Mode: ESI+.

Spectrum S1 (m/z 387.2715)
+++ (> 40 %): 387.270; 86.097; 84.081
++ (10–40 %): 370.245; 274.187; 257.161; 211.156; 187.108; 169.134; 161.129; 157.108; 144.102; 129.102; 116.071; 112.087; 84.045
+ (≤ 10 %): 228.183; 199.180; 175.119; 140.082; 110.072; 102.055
Likely formula C17H34N6O4 ([M+H]+, ion C17H35N6O4+). Retention time: 1.9 min.
Assigned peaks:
  84.045: C4H6NO+
  84.081: C5H10N+
  86.097: C5H12N+
  102.055: C4H8NO2+
  110.072: C5H8N3+
  112.087: C5H10N3+
  116.071: C5H10NO2+
  129.102: C6H13N2O+
  140.082: C6H10N3O+
  144.102: C7H14NO2+
  157.108: C6H13N4O+
  161.129: C7H17N2O2+
  169.134: C9H17N2O+
  175.119: C6H15N4O2+
  187.108: C8H15N2O3+
  199.180: C11H23N2O+
  211.156: C10H19N4O+
  228.183: C10H22N5O+
  257.161: C11H21N4O3+
  274.187: C11H24N5O3+
  370.245: C17H32N5O4+ (loss of NH3)
  387.270: C17H35N6O4+ precursor

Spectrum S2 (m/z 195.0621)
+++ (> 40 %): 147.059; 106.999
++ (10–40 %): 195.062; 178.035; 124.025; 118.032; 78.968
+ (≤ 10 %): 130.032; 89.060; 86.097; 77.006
Likely formula C6H14N2OS2 ([M+H]+, ion C6H15N2OS2+). Retention time: 1.9 min.
Assigned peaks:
  77.006: C2H5OS+
  78.968: CH3S2+
  106.999: C3H7S2+ (loss of C3H8N2O)
  118.032: C4H8NOS+ (loss of C2H7NS)
  124.025: C3H10NS2+ (loss of C3H5NO)
  147.059: C5H11N2OS+ (loss of CH4S)
  178.035: C6H12NOS2+ (loss of NH3)
  195.062: C6H15N2OS2+ precursor

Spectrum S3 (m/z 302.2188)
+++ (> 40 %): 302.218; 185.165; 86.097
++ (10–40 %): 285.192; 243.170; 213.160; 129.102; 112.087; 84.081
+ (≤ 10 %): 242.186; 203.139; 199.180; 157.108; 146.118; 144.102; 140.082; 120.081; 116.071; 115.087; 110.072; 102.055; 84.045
Likely formula C13H27N5O3 ([M+H]+, ion C13H28N5O3+). Class: Carboxylic acids and derivatives. Retention time: 1.9 min.
Assigned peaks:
  84.045: C4H6NO+
  84.081: C5H10N+
  86.097: C5H12N+
  102.055: C4H8NO2+
  110.072: C5H8N3+
  112.087: C5H10N3+
  115.087: C5H11N2O+
  116.071: C5H10NO2+
  129.102: C6H13N2O+
  140.082: C6H10N3O+
  146.118: C7H16NO2+
  157.108: C6H13N4O+
  185.165: C10H21N2O+
  203.139: C9H19N2O3+ (loss of C4H9N3)
  213.160: C11H21N2O2+ (loss of C2H7N3O)
  242.186: C12H24N3O2+ (loss of CH4N2O)
  243.170: C12H23N2O3+ (loss of CH5N3)
  285.192: C13H25N4O3+ (loss of NH3)
  302.218: C13H28N5O3+ precursor

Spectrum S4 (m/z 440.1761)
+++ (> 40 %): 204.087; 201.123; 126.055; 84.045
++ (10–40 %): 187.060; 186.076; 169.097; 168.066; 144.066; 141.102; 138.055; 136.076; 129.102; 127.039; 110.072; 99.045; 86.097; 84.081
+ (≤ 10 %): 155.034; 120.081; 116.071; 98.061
Likely formula C17H29NO12 ([M+H]+, ion C17H30NO12+). Class: Organooxygen compounds. Retention time: 2.1 min.
Assigned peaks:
  84.045: C4H6NO+
  84.081: C5H10N+
  86.097: C5H12N+
  98.061: C5H8NO+
  99.045: C5H7O2+
  116.071: C5H10NO2+
  126.055: C6H8NO2+
  127.039: C6H7O3+
  136.076: C8H10NO+
  138.055: C7H8NO2+
  144.066: C6H10NO3+
  155.034: C7H7O4+
  168.066: C8H10NO3+
  186.076: C8H12NO4+
  187.060: C8H11O5+
  204.087: C8H14NO5+

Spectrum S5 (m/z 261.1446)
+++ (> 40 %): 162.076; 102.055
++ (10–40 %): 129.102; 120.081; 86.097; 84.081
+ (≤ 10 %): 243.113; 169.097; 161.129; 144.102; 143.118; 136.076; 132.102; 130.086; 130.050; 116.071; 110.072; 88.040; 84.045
Likely formula C11H20N2O5 ([M+H]+, ion C11H21N2O5+). Class: Carboxylic acids and derivatives. Retention time: 2.1 min.
Assigned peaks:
  84.045: C4H6NO+
  84.081: C5H10N+
  86.097: C5H12N+
  88.040: C3H6NO2+
  102.055: C4H8NO2+
  129.102: C6H13N2O+
  130.050: C5H8NO3+
  136.076: C8H10NO+
  162.076: C6H12NO4+ (loss of C5H9NO)

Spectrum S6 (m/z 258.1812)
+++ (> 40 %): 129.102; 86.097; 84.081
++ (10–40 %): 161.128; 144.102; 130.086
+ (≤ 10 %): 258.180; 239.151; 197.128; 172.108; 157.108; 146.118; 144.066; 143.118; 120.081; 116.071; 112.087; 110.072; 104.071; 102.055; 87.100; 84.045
Likely formula C12H23N3O3 ([M+H]+, ion C12H24N3O3+). Class: Carboxylic acids and derivatives. Retention time: 2.1 min.
Possible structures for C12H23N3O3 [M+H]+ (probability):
  0.10 6-amino-2-[[(2S)-piperidine-2-carbonyl]amino]hexanoic acid, NCCCCC(NC(=O)C1CCCCN1)C(=O)O
  0.90 other
Assigned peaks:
  84.045: C4H6NO+
  84.081: C5H10N+
  86.097: C5H12N+
  102.055: C4H8NO2+
  104.071: C4H10NO2+
  110.072: C5H8N3+
  112.087: C5H10N3+
  116.071: C5H10NO2+
  129.102: C6H13N2O+
  130.086: C6H12NO2+
  144.102: C7H14NO2+
  161.128: C7H17N2O2+ (loss of C5H7NO)
  258.180: C12H24N3O3+ precursor

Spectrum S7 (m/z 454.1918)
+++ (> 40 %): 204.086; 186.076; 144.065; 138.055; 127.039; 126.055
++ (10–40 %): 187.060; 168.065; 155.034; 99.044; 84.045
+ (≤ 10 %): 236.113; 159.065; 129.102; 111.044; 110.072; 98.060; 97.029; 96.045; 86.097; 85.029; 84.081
The ion is C18H32NO12+. Class: Organooxygen compounds. Retention time: 2.1 min.
Assigned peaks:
  84.045: C4H6NO+
  84.081: C5H10N+
  86.097: C5H12N+
  96.045: C5H6NO+
  97.029: C5H5O2+
  98.060: C5H8NO+
  99.044: C5H7O2+
  111.044: C6H7O2+
  126.055: C6H8NO2+
  127.039: C6H7O3+
  138.055: C7H8NO2+
  144.065: C6H10NO3+
  155.034: C7H7O4+
  159.065: C7H11O4+
  168.065: C8H10NO3+
  186.076: C8H12NO4+
  187.060: C8H11O5+
  204.086: C8H14NO5+
  236.113: C9H18NO6+

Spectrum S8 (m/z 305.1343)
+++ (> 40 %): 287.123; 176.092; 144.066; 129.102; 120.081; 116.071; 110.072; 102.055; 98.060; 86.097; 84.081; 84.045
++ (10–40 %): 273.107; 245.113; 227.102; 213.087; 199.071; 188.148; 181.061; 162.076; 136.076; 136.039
Likely formula C12H20N2O7 ([M+H]+, ion C12H21N2O7+). Class: Carboxylic acids and derivatives. Retention time: 2.2 min.
Assigned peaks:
  84.045: C4H6NO+
  84.081: C5H10N+
  86.097: C5H12N+
  98.060: C5H8NO+
  102.055: C4H8NO2+
  116.071: C5H10NO2+
  129.102: C6H13N2O+
  136.039: C7H6NO2+
  136.076: C8H10NO+
  144.066: C6H10NO3+
  162.076: C6H12NO4+
  176.092: C7H14NO4+
  199.071: C8H11N2O4+
  213.087: C9H13N2O4+ (loss of C3H8O3)
  227.102: C10H15N2O4+ (loss of C2H6O3)
  245.113: C10H17N2O5+ (loss of C2H4O2)
  273.107: C11H17N2O6+ (loss of CH4O)
  287.123: C12H19N2O6+ (loss of H2O)

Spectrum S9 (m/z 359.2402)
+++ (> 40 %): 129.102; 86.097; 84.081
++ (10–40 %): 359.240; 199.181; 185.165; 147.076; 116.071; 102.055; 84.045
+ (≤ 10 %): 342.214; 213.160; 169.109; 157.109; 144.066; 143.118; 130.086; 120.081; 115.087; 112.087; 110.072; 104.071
Likely formula C15H30N6O4 ([M+H]+, ion C15H31N6O4+). Retention time: 2.3 min.
Assigned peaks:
  84.045: C4H6NO+
  84.081: C5H10N+
  86.097: C5H12N+
  102.055: C4H8NO2+
  104.071: C4H10NO2+
  110.072: C5H8N3+
  112.087: C5H10N3+
  115.087: C5H11N2O+
  116.071: C5H10NO2+
  129.102: C6H13N2O+
  130.086: C6H12NO2+
  143.118: C7H15N2O+
  144.066: C6H10NO3+
  147.076: C5H11N2O3+
  157.109: C6H13N4O+
  169.109: C7H13N4O+
  185.165: C10H21N2O+
  199.181: C11H23N2O+
  213.160: C11H21N2O2+
  342.214: C15H28N5O4+ (loss of NH3)
  359.240: C15H31N6O4+ precursor

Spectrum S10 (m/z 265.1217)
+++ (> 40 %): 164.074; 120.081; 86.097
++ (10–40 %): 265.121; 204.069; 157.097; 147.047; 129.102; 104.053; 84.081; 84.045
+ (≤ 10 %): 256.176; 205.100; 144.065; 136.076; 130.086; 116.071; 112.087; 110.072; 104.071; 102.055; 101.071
Likely formula C10H20N2O4S ([M+H]+, ion C10H21N2O4S+). Class: Carboxylic acids and derivatives. Retention time: 2.3 min.
Assigned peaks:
  84.045: C4H6NO+
  84.081: C5H10N+
  86.097: C5H12N+
  101.071: C4H9N2O+
  102.055: C4H8NO2+
  104.053: C4H10NS+
  104.071: C4H10NO2+
  116.071: C5H10NO2+
  129.102: C6H13N2O+
  130.086: C6H12NO2+
  136.076: C8H10NO+
  144.065: C6H10NO3+
  147.047: C6H11O2S+
  157.097: C7H13N2O2+
  164.074: C6H14NO2S+
  204.069: C8H14NO3S+ (loss of C2H7NO)
  205.100: C8H17N2O2S+ (loss of C2H4O2)
  265.121: C10H21N2O4S+ precursor

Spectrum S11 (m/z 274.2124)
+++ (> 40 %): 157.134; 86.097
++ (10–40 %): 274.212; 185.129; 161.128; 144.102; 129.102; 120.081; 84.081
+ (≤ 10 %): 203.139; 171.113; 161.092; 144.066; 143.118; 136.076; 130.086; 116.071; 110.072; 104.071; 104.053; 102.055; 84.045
Likely formula C13H27N3O3 ([M+H]+, ion C13H28N3O3+). Class: Carboxylic acids and derivatives. Retention time: 2.3 min.
Assigned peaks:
  84.045: C4H6NO+
  84.081: C5H10N+
  86.097: C5H12N+
  102.055: C4H8NO2+
  104.071: C4H10NO2+
  110.072: C5H8N3+
  116.071: C5H10NO2+
  129.102: C6H13N2O+
  136.076: C8H10NO+
  143.118: C7H15N2O+
  144.102: C7H14NO2+
  157.134: C8H17N2O+
  161.092: C6H13N2O3+
  161.128: C7H17N2O2+
  185.129: C9H17N2O2+ (loss of C4H11NO)
  203.139: C9H19N2O3+ (loss of C4H9N)
  274.212: C13H28N3O3+ precursor

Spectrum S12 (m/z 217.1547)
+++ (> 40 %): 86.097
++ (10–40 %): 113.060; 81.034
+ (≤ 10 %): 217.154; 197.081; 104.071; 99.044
Likely formula C10H20N2O3 ([M+H]+, ion C10H21N2O3+). Class: Carboxylic acids and derivatives. Retention time: 2.3 min.
Assigned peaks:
  81.034: C5H5O+
  86.097: C5H12N+
  104.071: C4H10NO2+
  113.060: C6H9O2+
  217.154: C10H21N2O3+ precursor

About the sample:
Source given for the study: Lingulodinium
MS platform: Q Exactive
Preparation in this study: PPL solid-phase extraction of seawater DOM and sea spray aerosol samples; untargeted LC-MS/MS on a Q Exactive in positive mode.
Method: positive mode
Setting: coastal pier, red tide bloom
Material: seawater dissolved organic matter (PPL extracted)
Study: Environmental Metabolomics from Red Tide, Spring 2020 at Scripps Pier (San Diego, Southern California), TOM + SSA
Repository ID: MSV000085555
